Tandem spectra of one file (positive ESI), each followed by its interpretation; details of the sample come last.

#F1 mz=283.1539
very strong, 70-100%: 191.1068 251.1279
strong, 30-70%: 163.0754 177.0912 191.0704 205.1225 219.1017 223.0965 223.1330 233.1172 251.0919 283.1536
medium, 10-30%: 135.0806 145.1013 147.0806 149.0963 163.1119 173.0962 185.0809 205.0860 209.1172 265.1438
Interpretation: Ion formula C15H23O5+; adduct and structure open. RT = 15.9 min.
Fragment ions: 135.0806: C9H11O+ | 145.1013: C11H13+ | 147.0806: C10H11O+ | 149.0963: C10H13O+ | 163.0754: C10H11O2+ | 163.1119: C11H15O+ | 173.0962: C12H13O+ | 177.0912: C11H13O2+ | 185.0809: C9H13O4+ (loss of C6H10O) | 191.1068: C12H15O2+ (loss of C3H8O3) | 205.0860: C12H13O3+ (loss of C3H10O2) | 205.1225: C13H17O2+ (loss of C2H6O3) | 209.1172: C12H17O3+ (loss of C3H6O2) | 219.1017: C13H15O3+ (loss of C2H8O2) | 223.0965: C12H15O4+ (loss of C3H8O) | 223.1330: C13H19O3+ (loss of C2H4O2) | 233.1172: C14H17O3+ (loss of CH6O2) | 251.1279: C14H19O4+ (loss of CH4O) | 265.1438: C15H21O4+ (loss of H2O) | 283.1536: C15H23O5+ precursor

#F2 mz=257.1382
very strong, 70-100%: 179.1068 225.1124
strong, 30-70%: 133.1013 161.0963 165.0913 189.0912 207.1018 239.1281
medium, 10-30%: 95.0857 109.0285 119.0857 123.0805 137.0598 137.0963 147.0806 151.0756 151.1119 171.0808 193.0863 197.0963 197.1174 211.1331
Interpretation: Ion formula C13H21O5+; adduct and structure open. RT = 15.9 min.
Fragment ions: 95.0857: C7H11+ | 109.0285: C6H5O2+ | 119.0857: C9H11+ | 123.0805: C8H11O+ | 133.1013: C10H13+ | 137.0598: C8H9O2+ | 137.0963: C9H13O+ | 147.0806: C10H11O+ | 151.0756: C9H11O2+ | 151.1119: C10H15O+ | 161.0963: C11H13O+ (loss of C2H8O4) | 165.0913: C10H13O2+ (loss of C3H8O3) | 171.0808: C12H11O+ (loss of CH10O4) | 179.1068: C11H15O2+ (loss of C2H6O3) | 189.0912: C12H13O2+ (loss of CH8O3) | 193.0863: C11H13O3+ (loss of C2H8O2) | 197.1174: C11H17O3+ (loss of C2H4O2) | 207.1018: C12H15O3+ (loss of CH6O2) | 211.1331: C12H19O3+ (loss of CH2O2) | 225.1124: C12H17O4+ (loss of CH4O) | 239.1281: C13H19O4+ (loss of H2O)

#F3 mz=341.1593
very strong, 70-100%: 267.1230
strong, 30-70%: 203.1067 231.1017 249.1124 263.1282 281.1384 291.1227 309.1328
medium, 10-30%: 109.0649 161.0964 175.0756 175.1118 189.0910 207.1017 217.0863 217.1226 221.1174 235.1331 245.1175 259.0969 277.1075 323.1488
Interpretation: Ion C17H25O7+, likely [M+H]+ of C17H24O7; structure open. RT = 15.9 min.
Fragment ions: 109.0649: C7H9O+ | 161.0964: C11H13O+ | 175.0756: C11H11O2+ | 175.1118: C12H15O+ | 189.0910: C12H13O2+ | 203.1067: C13H15O2+ | 207.1017: C12H15O3+ | 217.1226: C14H17O2+ | 221.1174: C13H17O3+ | 231.1017: C14H15O3+ | 235.1331: C14H19O3+ | 245.1175: C15H17O3+ (loss of C2H8O4) | 249.1124: C14H17O4+ (loss of C3H8O3) | 259.0969: C15H15O4+ (loss of C2H10O3) | 263.1282: C15H19O4+ (loss of C2H6O3) | 267.1230: C14H19O5+ (loss of C3H6O2) | 277.1075: C15H17O5+ (loss of C2H8O2) | 281.1384: C15H21O5+ (loss of C2H4O2) | 291.1227: C16H19O5+ (loss of CH6O2) | 309.1328: C16H21O6+ (loss of CH4O) | 323.1488: C17H23O6+ (loss of H2O)

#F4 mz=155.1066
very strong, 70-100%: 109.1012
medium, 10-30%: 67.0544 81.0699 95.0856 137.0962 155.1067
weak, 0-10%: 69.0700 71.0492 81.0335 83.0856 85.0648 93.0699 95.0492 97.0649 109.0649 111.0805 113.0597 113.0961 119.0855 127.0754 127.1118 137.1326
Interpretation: Ion formula C9H15O2+; adduct and structure open. RT = 16.0 min.
Fragment ions: 67.0544: C5H7+ (loss of C4H8O2) | 69.0700: C5H9+ (loss of C4H6O2) | 71.0492: C4H7O+ (loss of C5H8O) | 81.0335: C5H5O+ (loss of C4H10O) | 81.0699: C6H9+ (loss of C3H6O2) | 93.0699: C7H9+ (loss of C2H6O2) | 95.0492: C6H7O+ (loss of C3H8O) | 95.0856: C7H11+ (loss of C2H4O2) | 97.0649: C6H9O+ (loss of C3H6O) | 109.0649: C7H9O+ (loss of C2H6O) | 109.1012: C8H13+ (loss of CH2O2) | 119.0855: C9H11+ (loss of 2 H2O) | 127.1118: C8H15O+ (loss of CO) | 137.0962: C9H13O+ (loss of H2O) | 155.1067: C9H15O2+ precursor

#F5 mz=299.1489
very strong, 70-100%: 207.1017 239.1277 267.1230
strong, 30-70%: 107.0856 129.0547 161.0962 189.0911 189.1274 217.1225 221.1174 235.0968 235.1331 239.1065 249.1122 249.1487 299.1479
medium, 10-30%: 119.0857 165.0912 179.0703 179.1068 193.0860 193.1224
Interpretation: Ion C15H23O6+, likely [M+H]+ of C15H22O6; structure open. RT = 16.0 min.
Fragment ions: 107.0856: C8H11+ | 119.0857: C9H11+ | 129.0547: C6H9O3+ | 161.0962: C11H13O+ | 165.0912: C10H13O2+ | 179.0703: C10H11O3+ | 179.1068: C11H15O2+ | 189.0911: C12H13O2+ | 189.1274: C13H17O+ | 193.0860: C11H13O3+ | 193.1224: C12H17O2+ | 207.1017: C12H15O3+ (loss of C3H8O3) | 217.1225: C14H17O2+ (loss of CH6O4) | 221.1174: C13H17O3+ (loss of C2H6O3) | 235.0968: C13H15O4+ (loss of C2H8O2) | 235.1331: C14H19O3+ (loss of CH2O2 + H2O) | 239.1277: C13H19O4+ (loss of C2H4O2) | 249.1122: C14H17O4+ (loss of CH6O2) | 267.1230: C14H19O5+ (loss of CH4O) | 299.1479: C15H23O6+ precursor

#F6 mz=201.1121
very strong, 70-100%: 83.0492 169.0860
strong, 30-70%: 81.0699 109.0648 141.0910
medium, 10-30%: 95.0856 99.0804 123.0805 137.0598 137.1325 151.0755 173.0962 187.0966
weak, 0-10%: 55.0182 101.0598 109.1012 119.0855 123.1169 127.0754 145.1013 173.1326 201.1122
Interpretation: Ion formula C10H17O4+; adduct and structure open. RT = 16.0 min.
Fragment ions: 55.0182: C3H3O+ | 81.0699: C6H9+ | 83.0492: C5H7O+ | 95.0856: C7H11+ | 99.0804: C6H11O+ | 101.0598: C5H9O2+ | 109.0648: C7H9O+ (loss of C3H8O3) | 109.1012: C8H13+ (loss of C2H4O4) | 119.0855: C9H11+ (loss of CH6O4) | 123.0805: C8H11O+ (loss of C2H6O3) | 123.1169: C9H15+ (loss of CH2O4) | 127.0754: C7H11O2+ (loss of C3H6O2) | 137.0598: C8H9O2+ (loss of C2H8O2) | 141.0910: C8H13O2+ (loss of C2H4O2) | 151.0755: C9H11O2+ (loss of CH6O2) | 169.0860: C9H13O3+ (loss of CH4O) | 187.0966: C9H15O4+ (loss of CH2) | 201.1122: C10H17O4+ precursor

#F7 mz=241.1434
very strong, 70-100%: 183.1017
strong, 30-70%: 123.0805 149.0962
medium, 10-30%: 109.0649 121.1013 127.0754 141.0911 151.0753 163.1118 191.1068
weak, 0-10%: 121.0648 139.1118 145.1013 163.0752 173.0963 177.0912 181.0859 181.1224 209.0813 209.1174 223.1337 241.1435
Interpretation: Ion formula C13H21O4+; adduct and structure open. RT = 16.0 min.
Fragment ions: 109.0649: C7H9O+ | 121.0648: C8H9O+ | 121.1013: C9H13+ | 123.0805: C8H11O+ | 127.0754: C7H11O2+ | 139.1118: C9H15O+ | 141.0911: C8H13O2+ | 145.1013: C11H13+ (loss of C2H8O4) | 149.0962: C10H13O+ (loss of C3H8O3) | 151.0753: C9H11O2+ (loss of C4H10O2) | 163.0752: C10H11O2+ (loss of C3H10O2) | 163.1118: C11H15O+ (loss of C2H6O3) | 173.0963: C12H13O+ (loss of CH8O3) | 177.0912: C11H13O2+ (loss of C2H8O2) | 181.0859: C10H13O3+ (loss of C3H8O) | 181.1224: C11H17O2+ (loss of C2H4O2) | 183.1017: C10H15O3+ (loss of C3H6O) | 191.1068: C12H15O2+ (loss of CH6O2) | 209.1174: C12H17O3+ (loss of CH4O) | 223.1337: C13H19O3+ (loss of H2O) | 241.1435: C13H21O4+ precursor

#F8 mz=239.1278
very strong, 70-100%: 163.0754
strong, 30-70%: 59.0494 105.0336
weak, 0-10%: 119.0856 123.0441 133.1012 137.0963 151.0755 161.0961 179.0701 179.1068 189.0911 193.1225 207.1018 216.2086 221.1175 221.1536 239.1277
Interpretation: Ion formula C13H19O4+; adduct and structure open. Class: Benzene and substituted derivatives. RT = 16.0 min.
Fragment ions: 59.0494: C3H7O+ | 105.0336: C7H5O+ | 161.0961: C11H13O+ (loss of C2H6O3) | 163.0754: C10H11O2+ (loss of C3H8O2) | 179.1068: C11H15O2+ (loss of C2H4O2) | 207.1018: C12H15O3+ (loss of CH4O) | 239.1277: C13H19O4+ precursor

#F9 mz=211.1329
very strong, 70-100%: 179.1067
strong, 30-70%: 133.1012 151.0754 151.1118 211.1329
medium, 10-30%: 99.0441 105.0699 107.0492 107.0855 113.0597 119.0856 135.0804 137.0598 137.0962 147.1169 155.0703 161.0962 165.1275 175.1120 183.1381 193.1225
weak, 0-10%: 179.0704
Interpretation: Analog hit: Methyl jasmonate | CCC=CCC1C(=O)CCC1CC(=O)OC | [M+H]+ | delta -14.0157 | -CH2. 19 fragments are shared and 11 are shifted. Formula C12H18O3, [M+H]+. Probably one CH2 fewer (demethylated form or lower homolog); the site is not known. The scaffold is a hypothesis. RT = 16.0 min.
Fragment ions: 105.0699: C8H9+ | 107.0855: C8H11+ | 119.0856: C9H11+ (loss of C3H8O3) | 133.1012: C10H13+ (loss of C2H6O3) | 135.0804: C9H11O+ (loss of C3H8O2) | 137.0598: C8H9O2+ (loss of C4H10O) | 137.0962: C9H13O+ (loss of C3H6O2) | 147.1169: C11H15+ (loss of CH2O2 + H2O) | 151.0754: C9H11O2+ (loss of C3H8O) | 151.1118: C10H15O+ (loss of C2H4O2) | 155.0703: C8H11O3+ (loss of C4H8) | 161.0962: C11H13O+ (loss of CH6O2) | 165.1275: C11H17O+ (loss of CH2O2) | 175.1120: C12H15O+ (loss of 2 H2O) | 179.1067: C11H15O2+ (loss of CH4O) | 193.1225: C12H17O2+ (loss of H2O) | 211.1329: C12H19O3+ precursor

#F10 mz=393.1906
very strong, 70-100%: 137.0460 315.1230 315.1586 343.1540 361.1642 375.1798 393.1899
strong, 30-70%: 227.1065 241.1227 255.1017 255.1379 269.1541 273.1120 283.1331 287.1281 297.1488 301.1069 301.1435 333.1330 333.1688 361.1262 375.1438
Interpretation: Ion formula C21H29O7+; adduct and structure open. RT = 16.0 min.
Fragment ions: 227.1065: C15H15O2+ | 241.1227: C16H17O2+ | 255.1379: C17H19O2+ | 269.1541: C18H21O2+ | 273.1120: C16H17O4+ | 283.1331: C18H19O3+ | 287.1281: C17H19O4+ | 297.1488: C19H21O3+ (loss of C2H8O4) | 301.1435: C18H21O4+ (loss of C3H8O3) | 315.1230: C18H19O5+ (loss of C3H10O2) | 315.1586: C19H23O4+ (loss of C2H6O3) | 333.1330: C18H21O6+ (loss of C3H8O) | 343.1540: C20H23O5+ (loss of CH6O2) | 361.1642: C20H25O6+ (loss of CH4O) | 375.1798: C21H27O6+ (loss of H2O) | 393.1899: C21H29O7+ precursor

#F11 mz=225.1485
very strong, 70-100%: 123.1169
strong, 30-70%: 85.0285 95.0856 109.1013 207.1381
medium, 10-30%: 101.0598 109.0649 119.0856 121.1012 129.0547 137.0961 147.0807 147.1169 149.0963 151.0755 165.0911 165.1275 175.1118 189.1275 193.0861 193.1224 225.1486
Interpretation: Ion formula C13H21O3+; adduct and structure open. RT = 16.0 min.
Fragment ions: 85.0285: C4H5O2+ | 95.0856: C7H11+ | 101.0598: C5H9O2+ | 109.0649: C7H9O+ | 109.1013: C8H13+ | 119.0856: C9H11+ | 121.1012: C9H13+ | 123.1169: C9H15+ | 129.0547: C6H9O3+ (loss of C7H12) | 137.0961: C9H13O+ (loss of C4H8O2) | 147.0807: C10H11O+ (loss of C3H10O2) | 147.1169: C11H15+ (loss of C2H6O3) | 149.0963: C10H13O+ (loss of C3H8O2) | 151.0755: C9H11O2+ (loss of C4H10O) | 165.0911: C10H13O2+ (loss of C3H8O) | 165.1275: C11H17O+ (loss of C2H4O2) | 175.1118: C12H15O+ (loss of CH6O2) | 189.1275: C13H17O+ (loss of 2 H2O) | 193.1224: C12H17O2+ (loss of CH4O) | 207.1381: C13H19O2+ (loss of H2O) | 225.1486: C13H21O3+ precursor

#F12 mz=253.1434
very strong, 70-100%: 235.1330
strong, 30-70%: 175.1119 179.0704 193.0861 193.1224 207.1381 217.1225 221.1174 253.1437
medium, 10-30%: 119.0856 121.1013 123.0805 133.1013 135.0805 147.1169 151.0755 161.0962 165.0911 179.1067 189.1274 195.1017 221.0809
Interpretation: Ion formula C14H21O4+; adduct and structure open. RT = 16.0 min.
Fragment ions: 119.0856: C9H11+ | 121.1013: C9H13+ | 123.0805: C8H11O+ | 133.1013: C10H13+ | 135.0805: C9H11O+ | 147.1169: C11H15+ | 151.0755: C9H11O2+ | 161.0962: C11H13O+ (loss of C3H8O3) | 165.0911: C10H13O2+ (loss of C4H8O2) | 175.1119: C12H15O+ (loss of C2H6O3) | 179.0704: C10H11O3+ (loss of C4H10O) | 179.1067: C11H15O2+ (loss of C3H6O2) | 189.1274: C13H17O+ (loss of CH2O2 + H2O) | 193.0861: C11H13O3+ (loss of C3H8O) | 193.1224: C12H17O2+ (loss of C2H4O2) | 195.1017: C11H15O3+ (loss of C3H6O) | 207.1381: C13H19O2+ (loss of CH2O2) | 217.1225: C14H17O2+ (loss of 2 H2O) | 221.1174: C13H17O3+ (loss of CH4O) | 235.1330: C14H19O3+ (loss of H2O) | 253.1437: C14H21O4+ precursor

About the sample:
Listed for the study as a whole: Synechococcus, environmental samples
Mass spectrometer: Q Exactive HF
Preparation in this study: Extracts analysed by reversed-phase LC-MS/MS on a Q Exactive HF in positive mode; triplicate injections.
Method: positive mode LC-MS/MS, Q Exactive HF
Dataset: DOM Interlab-LCMS 2021 - Lab24
Keywords: InterLab Study, DOM
Accession: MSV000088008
